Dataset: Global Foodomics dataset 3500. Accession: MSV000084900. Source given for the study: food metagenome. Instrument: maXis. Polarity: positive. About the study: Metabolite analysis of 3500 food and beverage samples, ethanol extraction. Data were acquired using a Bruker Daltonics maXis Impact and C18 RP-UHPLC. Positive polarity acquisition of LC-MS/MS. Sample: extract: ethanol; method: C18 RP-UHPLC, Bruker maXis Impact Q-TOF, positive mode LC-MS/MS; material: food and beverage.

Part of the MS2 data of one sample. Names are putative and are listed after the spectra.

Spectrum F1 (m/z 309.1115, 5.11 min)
top [above 60% of base peak]: 281.116 [C18H17O3+ loss of CO]
high [25-60%]: 239.070 [C15H11O3+ loss of C4H6O], 309.111 [C19H17O4+ (precursor)]
mid [5-25%]: 123.042 [C7H7O2+], 137.023 [C7H5O3+], 143.087, 149.022 [C8H5O3+], 171.078 [C12H11O+], 173.058 [C11H9O2+], 175.072, 185.057 [C12H9O2+], 211.076, 226.061, 239.106 [C16H15O2+ loss of C3H2O2], 248.082, 253.122 [C17H17O2+ loss of C2O2], 255.063 [C15H11O4+ loss of C4H6], 263.104 [C18H15O2+ loss of CH2O2], 265.084 [C17H13O3+ loss of C2H4O], 266.057, 266.092, 267.062, 282.119, 293.079 [C18H13O4+ loss of CH4]
low [below 5%]: 231.078 [C17H11O+ loss of C2H6O3], 249.087 [C17H13O2+ loss of C2H4O2], 251.070 [C16H11O3+ loss of C3H6O], 280.067
Spectrum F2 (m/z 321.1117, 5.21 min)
top [above 60% of base peak]: 147.042 [C9H7O2+], 173.058 [C11H9O2+], 278.056, 306.087, 321.110 [C20H17O4+ (precursor)]
high [25-60%]: 213.053 [C13H9O3+], 278.092, 279.061, 293.118
mid [5-25%]: 119.048 [C8H7O+], 135.042 [C8H7O2+], 145.064 [C10H9O+], 197.058 [C13H9O2+], 211.075 [C14H11O2+], 223.072 [C15H11O2+ loss of C5H6O2], 235.070, 238.064, 251.069 [C16H11O3+ loss of C4H6O], 251.104 [C17H15O2+ loss of C3H2O2], 253.049 [C15H9O4+ loss of C5H8], 260.085, 265.120 [C18H17O2+ loss of C2O2], 267.065 [C16H11O4+ loss of C4H6], 275.109, 277.050, 292.073, 303.099 [C20H15O3+ loss of H2O], 307.088
Spectrum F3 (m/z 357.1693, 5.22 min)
top [above 60% of base peak]: 149.022 [C8H5O3+], 153.053 [C8H9O3+]
high [25-60%]: 135.043 [C8H7O2+], 283.059
mid [5-25%]: 138.030, 147.043 [C9H7O2+], 154.057, 167.033 [C8H7O4+], 167.068 [C9H11O3+], 191.105 [C12H15O2+], 281.043, 285.074 [C16H13O5+ loss of C5H12], 301.105 [C17H17O5+ loss of C4H8]
low [below 5%]: 161.058 [C10H9O2+], 189.089 [C12H13O2+], 284.061
Spectrum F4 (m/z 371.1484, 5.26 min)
top [above 60% of base peak]: 297.074 [C17H13O5+ loss of C4H10O]
high [25-60%]: 353.137 [C21H21O5+ loss of H2O]
mid [5-25%]: 149.022 [C8H5O3+], 298.078, 354.140
Spectrum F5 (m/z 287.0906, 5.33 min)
top [above 60% of base peak]: 121.027 [C7H5O2+], 151.037 [C8H7O3+]
mid [5-25%]: 122.029, 137.022 [C7H5O3+]
low [below 5%]: 152.046, 177.053 [C10H9O3+]
Spectrum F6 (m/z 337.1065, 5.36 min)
top [above 60% of base peak]: 337.106 [C20H17O5+ (precursor)]
high [25-60%]: 149.022 [C8H5O3+], 295.059 [C17H11O5+ loss of C3H6]
mid [5-25%]: 123.043, 137.022 [C7H5O3+], 147.042 [C9H7O2+], 160.049, 167.033, 201.054 [C12H9O3+], 203.069, 239.069 [C15H11O3+ loss of C5H6O2], 255.063 [C15H11O4+ loss of C5H6O], 267.064 [C16H11O4+ loss of C4H6O], 281.117 [C18H17O3+ loss of C2O2], 283.060 [C16H11O5+ loss of C4H6], 284.064, 291.103, 296.062, 309.112 [C19H17O4+ loss of CO], 319.095 [C20H15O4+ loss of H2O], 322.081
low [below 5%]: 109.065 [C7H9O+], 163.037, 175.040, 227.071, 229.050, 281.081 [C17H13O4+ loss of C3H4O], 309.076 [C18H13O5+ loss of C2H4]
Spectrum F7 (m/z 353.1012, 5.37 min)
top [above 60% of base peak]: 297.111 [C18H17O4+ loss of C2O2]
high [25-60%]: 325.106 [C19H17O5+ loss of CO]
mid [5-25%]: 165.017 [C8H5O4+], 255.064 [C15H11O4+ loss of C5H6O2], 255.100 [C16H15O3+ loss of C4H2O3], 269.116 [C17H17O3+ loss of C3O3], 271.057 [C15H11O5+ loss of C5H6O], 279.100 [C18H15O3+ loss of C2H2O3], 282.052, 283.056 [C16H11O5+ loss of C4H6O], 298.115, 309.077, 310.080
low [below 5%]: 175.074 [C11H11O2+], 227.069 [C14H11O3+], 233.093 [C17H13O+], 243.065 [C14H11O4+], 261.087 [C18H13O2+ loss of C2H4O4], 282.087, 326.110
Spectrum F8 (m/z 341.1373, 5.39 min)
top [above 60% of base peak]: 123.043 [C7H7O2+], 255.064 [C15H11O4+ loss of C5H10O]
high [25-60%]: 137.022 [C7H5O3+], 149.021 [C8H5O3+], 227.070 [C14H11O3+], 267.065 [C16H11O4+ loss of C4H10O]
mid [5-25%]: 121.028 [C7H5O2+], 135.043 [C8H7O2+], 147.045, 150.026, 159.078 [C11H11O+], 163.039 [C9H7O3+], 163.070, 171.079 [C12H11O+], 177.051, 185.058 [C12H9O2+], 187.072 [C12H11O2+], 189.087, 199.077, 205.088, 213.053 [C13H9O3+], 215.071, 239.070 [C15H11O3+], 254.059, 256.067, 265.118, 283.058 [C16H11O5+ loss of C4H10], 293.115 [C19H17O3+ loss of CH4O2]
Spectrum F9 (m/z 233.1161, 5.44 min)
top [above 60% of base peak]: 145.063 [C10H9O+ loss of C4H8O2], 197.095 [C14H13O+ loss of 2 H2O], 215.106 [C14H15O2+ loss of H2O]
high [25-60%]: 117.069 [C9H9+], 154.077, 160.049, 161.058 [C10H9O2+ loss of C4H8O], 169.100 [C13H13+ loss of CH2O2 + H2O], 173.059 [C11H9O2+ loss of C3H8O], 174.066
mid [5-25%]: 115.053 [C9H7+], 128.061, 129.069 [C10H9+], 135.042 [C8H7O2+ loss of C6H10O], 141.067 [C11H9+ loss of C3H8O3], 147.042 [C9H7O2+ loss of C5H10O], 147.079 [C10H11O+ loss of C4H6O2], 158.071, 159.079 [C11H11O+ loss of C3H6O2], 171.080 [C12H11O+ loss of C2H6O2], 172.086, 173.094 [C12H13O+ loss of C2H4O2], 182.072, 185.058 [C12H9O2+ loss of C2H8O], 185.095 [C13H13O+ loss of CH4O2], 187.110 [C13H15O+ loss of CH2O2], 200.082, 216.108
Spectrum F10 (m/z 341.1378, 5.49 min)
top [above 60% of base peak]: 137.022 [C7H5O3+]
high [25-60%]: 211.074 [C14H11O2+], 239.069 [C15H11O3+], 283.059 [C16H11O5+ loss of C4H10]
mid [5-25%]: 107.048 [C7H7O+], 123.043 [C7H7O2+], 138.025, 147.043 [C9H7O2+], 151.037 [C8H7O3+], 165.069 [C13H9+], 175.111 [C12H15O+], 179.032 [C9H7O4+], 183.080 [C13H11O+], 193.064 [C14H9O+], 199.074 [C13H11O2+], 212.078, 227.069 [C14H11O3+], 255.063 [C15H11O4+ loss of C5H10O], 267.064 [C16H11O4+ loss of C4H10O], 267.137 [C18H19O2+ loss of C2H2O3], 284.064, 285.074 [C16H13O5+ loss of C4H8], 295.132 [C19H19O3+ loss of CH2O2], 339.122
low [below 5%]: 133.064 [C9H9O+], 226.061, 240.072
Spectrum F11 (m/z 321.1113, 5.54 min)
top [above 60% of base peak]: 321.111 [C20H17O4+ (precursor)]
high [25-60%]: 267.063 [C16H11O4+ loss of C4H6], 278.054, 306.085
mid [5-25%]: 123.043 [C7H7O2+], 145.064 [C10H9O+], 147.043 [C9H7O2+], 211.075 [C14H11O2+], 213.053 [C13H9O3+], 223.075 [C15H11O2+ loss of C5H6O2], 238.062, 251.069 [C16H11O3+ loss of C4H6O], 251.108, 253.048 [C15H9O4+ loss of C5H8], 254.055, 261.089 [C18H13O2+ loss of C2H4O2], 263.072, 266.054, 275.107 [C19H15O2+ loss of CH2O2], 278.090, 279.061 [C17H11O4+ loss of C3H6], 288.076, 289.084 [C19H13O3+ loss of CH4O], 291.063 [C18H11O4+ loss of C2H6], 293.115 [C19H17O3+ loss of CO], 303.102 [C20H15O3+ loss of H2O], 304.105, 305.078 [C19H13O4+ loss of CH4]
Spectrum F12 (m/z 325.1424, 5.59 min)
top [above 60% of base peak]: 267.064 [C16H11O4+ loss of C4H10]
high [25-60%]: 268.068, 323.127
mid [5-25%]: 123.044 [C7H7O2+], 189.090 [C12H13O2+], 269.071
low [below 5%]: 147.043 [C9H7O2+], 203.106 [C13H15O2+], 239.075
Spectrum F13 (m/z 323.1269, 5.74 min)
top [above 60% of base peak]: 267.064 [C16H11O4+ loss of C4H8]
high [25-60%]: 268.069, 323.127 [C20H19O4+ (precursor)]
mid [5-25%]: 213.053 [C13H9O3+], 239.069 [C15H11O3+ loss of C5H8O], 321.111
low [below 5%]: 149.022 [C8H5O3+], 240.075
Spectrum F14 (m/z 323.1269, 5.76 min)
top [above 60% of base peak]: 267.064 [C16H11O4+ loss of C4H8]
high [25-60%]: 268.070, 321.111, 323.127 [C20H19O4+ (precursor)]
mid [5-25%]: 149.022 [C8H5O3+], 167.033 [C8H7O4+], 239.069 [C15H11O3+ loss of C5H8O], 240.077, 303.101, 306.086
low [below 5%]: 269.073, 279.065 [C17H11O4+ loss of C3H8], 305.081
Spectrum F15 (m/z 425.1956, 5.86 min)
top [above 60% of base peak]: 149.022 [C8H5O3+]
mid [5-25%]: 150.025, 167.032 [C8H7O4+], 173.097, 189.090 [C12H13O2+], 203.070 [C12H11O3+], 205.085 [C12H13O3+], 351.122 [C21H19O5+ loss of C4H10O], 352.127
low [below 5%]: 333.111, 407.187
Spectrum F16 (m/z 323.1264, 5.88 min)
top [above 60% of base peak]: 137.022 [C7H5O3+], 227.069 [C14H11O3+ loss of C6H8O]
high [25-60%]: 159.043 [C10H7O2+], 199.074 [C13H11O2+], 251.069 [C16H11O3+ loss of C4H8O], 255.064 [C15H11O4+ loss of C5H8], 267.063 [C16H11O4+ loss of C4H8], 269.080 [C16H13O4+ loss of C4H6]
mid [5-25%]: 123.042 [C7H7O2+], 131.048 [C9H7O+], 147.042 [C9H7O2+], 163.037 [C9H7O3+], 171.079 [C12H11O+], 173.058 [C11H9O2+], 183.079 [C13H11O+], 185.059 [C12H9O2+], 195.078 [C14H11O+], 213.090 [C14H13O2+], 223.073 [C15H11O2+], 226.061, 239.070 [C15H11O3+ loss of C5H8O], 241.084 [C15H13O3+ loss of C5H6O], 256.067, 257.079 [C15H13O4+ loss of C5H6], 265.049 [C16H9O4+ loss of C4H10], 268.068, 321.112, 323.126 [C20H19O4+ (precursor)]
Spectrum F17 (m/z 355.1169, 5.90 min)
top [above 60% of base peak]: 299.054 [C16H11O6+ loss of C4H8]
mid [5-25%]: 165.018 [C8H5O4+], 229.048 [C13H9O4+], 300.058, 355.117 [C20H19O6+ (precursor)]
Spectrum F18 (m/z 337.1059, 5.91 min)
top [above 60% of base peak]: 337.106 [C20H17O5+ (precursor)]
high [25-60%]: 137.022 [C7H5O3+]
mid [5-25%]: 175.038 [C10H7O3+], 267.101 [C17H15O3+ loss of C3H2O2], 281.117 [C18H17O3+ loss of C2O2], 283.059 [C16H11O5+ loss of C4H6], 295.060 [C17H11O5+ loss of C3H6], 295.095 [C18H15O4+ loss of C2H2O], 309.111 [C19H17O4+ loss of CO], 319.095 [C20H15O4+ loss of H2O]
low [below 5%]: 119.048 [C8H7O+], 137.058 [C8H9O2+], 138.025, 147.042 [C9H7O2+], 149.021 [C8H5O3+], 185.058 [C12H9O2+], 203.069 [C12H11O3+], 213.053 [C13H9O3+], 227.068 [C14H11O3+], 239.069 [C15H11O3+ loss of C5H6O2], 255.064 [C15H11O4+ loss of C5H6O], 263.106 [C18H15O2+ loss of C2H2O3], 267.066, 268.104, 271.059 [C15H11O5+ loss of C5H6], 291.102, 296.098, 322.082
Spectrum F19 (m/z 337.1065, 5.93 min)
top [above 60% of base peak]: 337.106 [C20H17O5+ (precursor)]
high [25-60%]: 137.022 [C7H5O3+], 281.117 [C18H17O3+ loss of C2O2]
mid [5-25%]: 175.038 [C10H7O3+], 239.069 [C15H11O3+ loss of C5H6O2], 255.063 [C15H11O4+ loss of C5H6O], 263.106 [C18H15O2+ loss of C2H2O3], 267.064 [C16H11O4+ loss of C4H6O], 267.100 [C17H15O3+ loss of C3H2O2], 271.058 [C15H11O5+ loss of C5H6], 282.120, 283.059 [C16H11O5+ loss of C4H6], 295.060 [C17H11O5+ loss of C3H6], 295.094 [C18H15O4+ loss of C2H2O], 309.112 [C19H17O4+ loss of CO], 319.095 [C20H15O4+ loss of H2O], 322.083
low [below 5%]: 123.044 [C7H7O2+], 149.022 [C8H5O3+], 155.084 [C12H11+], 173.095 [C12H13O+], 199.073 [C13H11O2+], 213.053 [C13H9O3+], 227.067 [C14H11O3+], 266.056, 268.105, 291.099 [C19H15O3+ loss of CH2O2], 296.102
Spectrum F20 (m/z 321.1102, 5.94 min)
top [above 60% of base peak]: 267.064 [C16H11O4+ loss of C4H6]
high [25-60%]: 321.112 [C20H17O4+ (precursor)]
mid [5-25%]: 137.023 [C7H5O3+], 239.070 [C15H11O3+ loss of C5H6O], 268.070, 269.079 [C16H13O4+ loss of C4H4], 303.103, 306.092
Spectrum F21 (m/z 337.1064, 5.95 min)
top [above 60% of base peak]: 337.106 [C20H17O5+ (precursor)]
high [25-60%]: 281.116 [C18H17O3+ loss of C2O2]
mid [5-25%]: 155.084 [C12H11+], 173.095 [C12H13O+], 239.069 [C15H11O3+ loss of C5H6O2], 263.105 [C18H15O2+ loss of C2H2O3], 266.056, 267.100 [C17H15O3+ loss of C3H2O2], 282.119, 283.058 [C16H11O5+ loss of C4H6], 309.111 [C19H17O4+ loss of CO], 319.095 [C20H15O4+ loss of H2O]
low [below 5%]: 123.043 [C7H7O2+], 137.022 [C7H5O3+], 149.022 [C8H5O3+], 171.079 [C12H11O+], 203.069 [C12H11O3+], 211.074 [C14H11O2+], 227.068 [C14H11O3+], 239.104 [C16H15O2+ loss of C4H2O3], 249.089 [C17H13O2+ loss of C3H4O3], 255.064 [C15H11O4+ loss of C5H6O], 266.091, 267.063 [C16H11O4+ loss of C4H6O], 291.101 [C19H15O3+ loss of CH2O2], 295.059 [C17H11O5+ loss of C3H6], 310.113, 322.081
Spectrum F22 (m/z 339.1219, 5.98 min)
top [above 60% of base peak]: 321.111 [C20H17O4+ loss of H2O], 339.122 [C20H19O5+ (precursor)]
high [25-60%]: 123.043 [C7H7O2+], 135.043 [C8H7O2+], 139.038 [C7H7O3+], 203.069 [C12H11O3+], 229.085 [C14H13O3+], 311.127 [C19H19O4+ loss of CO], 337.106
mid [5-25%]: 107.048 [C7H7O+], 137.023 [C7H5O3+], 147.042 [C9H7O2+], 155.084 [C12H11+], 163.038 [C9H7O3+], 173.095 [C12H13O+], 177.090 [C11H13O2+], 183.079 [C13H11O+], 201.090 [C13H13O2+], 211.074 [C14H11O2+], 215.069 [C13H11O3+], 230.088, 267.100 [C17H15O3+ loss of C3H4O2], 281.116 [C18H17O3+ loss of C2H2O2], 283.059 [C16H11O5+ loss of C4H8], 293.116 [C19H17O3+ loss of CH2O2], 303.100 [C20H15O3+ loss of 2 H2O], 306.088, 322.114

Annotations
F1 (309.1115): The ion is C19H17O4+.
F2 (321.1117): The ion is C20H17O4+.
F3 (357.1693): Ion C21H25O5+, likely [M+H]+ of C21H24O5; structure open. Likely class: Isoflavonoids.
Possible structures for C21H24O5 [M+H]+ (probability): 6% Lespecyrtin D1, COc1cc(C2COc3cc(O)c(CC=C(C)C)cc3C2)c(O)cc1O; 6% COc1ccc(C2COc3c(ccc(O)c3CC=C(C)C)C2)c(O)c1O; 88% none of these
F4 (371.1484): Tentative composition C21H23O6+.
F5 (287.0906): The ion is C16H15O5+.
F6 (337.1065): Tentative: Glabrone (C20H16O5, [M+H]+), CC1(C)C=Cc2c(ccc(-c3coc4cc(O)ccc4c3=O)c2O)O1, or a close isomer. (Phenylpropanoids and polyketides / Isoflavonoids)
F7 (353.1012): The ion is C20H17O6+.
F8 (341.1373): The ion is C20H21O5+.
Possible structures for C20H20O5 [M+H]+ (probability): 7% 4-Dimethylallylglycinol, CC(C)=CCc1c(O)ccc2c1OCC1(O)c3ccc(O)cc3OC21; 7% Glyceocarpin, CC(C)=CCc1cc2c(cc1O)OCC1(O)c3ccc(O)cc3OC21; 4% 5-Deoxykievitone, CC(C)=CCc1c(O)ccc2c1OCC(c1ccc(O)cc1O)C2=O; 82% none of these
F9 (233.1161): The ion is C14H17O3+.
F10 (341.1378): The ion is C20H21O5+.
F11 (321.1113): The ion is C20H17O4+.
F12 (325.1424): Ion C20H21O4+, likely [M+H]+ of C20H20O4; structure open. Likely class: Isoflavonoids.
Possible structures for C20H20O4 [M+H]+ (probability): 22% Phaseollidin, CC(C)=CCc1c(O)ccc2c1OC1c3ccc(O)cc3OCC21; 8% Homoedudiol, CC(C)=CCc1cc2c(cc1O)OC1c3ccc(O)cc3OCC21; 5% Glabridin, CC1(C)C=Cc2c(ccc3c2OCC(c2ccc(O)cc2O)C3)O1; 4% TRRAP-IN-1, CC(C)=CCc1c(O)ccc2c1OCC1c3ccc(O)cc3OC21; 61% none of these
F13 (323.1269): [M+H]+ of C20H18O4: Licoflavone A, CC(C)=CCc1cc2c(=O)cc(-c3ccc(O)cc3)oc2cc1O, or an isomer much like it.
F14 (323.1269): Formula C20H18O4, ion [M+H]+. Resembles Licoflavone A (CC(C)=CCc1cc2c(=O)cc(-c3ccc(O)cc3)oc2cc1O) but not peak for peak; possibly an isomer. Class: Flavonoids.
F15 (425.1956): Ion C25H29O6+, likely [M+H]+ of C25H28O6; structure open.
F16 (323.1264): The ion is C20H19O4+.
F17 (355.1169): Ion C20H19O6+, likely [M+H]+ of C20H18O6; structure open.
Possible structures for C20H18O6 [M+H]+ (probability): 15% Luteone, CC(C)=CCc1c(O)cc2occ(-c3ccc(O)cc3O)c(=O)c2c1O; 5% 2,3-Dehydrokievitone, CC(C)=CCc1c(O)cc(O)c2c(=O)c(-c3ccc(O)cc3O)coc12; 80% none of these
F18 (337.1059): The ion is C20H17O5+.
F19 (337.1065): Ion C20H17O5+, likely [M+H]+ of C20H16O5; structure open.
Possible structures for C20H16O5 [M+H]+ (probability): 11% Puerarone, CC1(C)C=Cc2cc(-c3coc4cc(O)ccc4c3=O)c(O)cc2O1; 89% none of these
F20 (321.1102): The ion is C20H17O4+.
F21 (337.1064): Ion C20H17O5+, likely [M+H]+ of C20H16O5; structure open.
Possible structures for C20H16O5 [M+H]+ (probability): 11% Puerarone, CC1(C)C=Cc2cc(-c3coc4cc(O)ccc4c3=O)c(O)cc2O1; 89% none of these
F22 (339.1219): The ion is C20H19O5+.
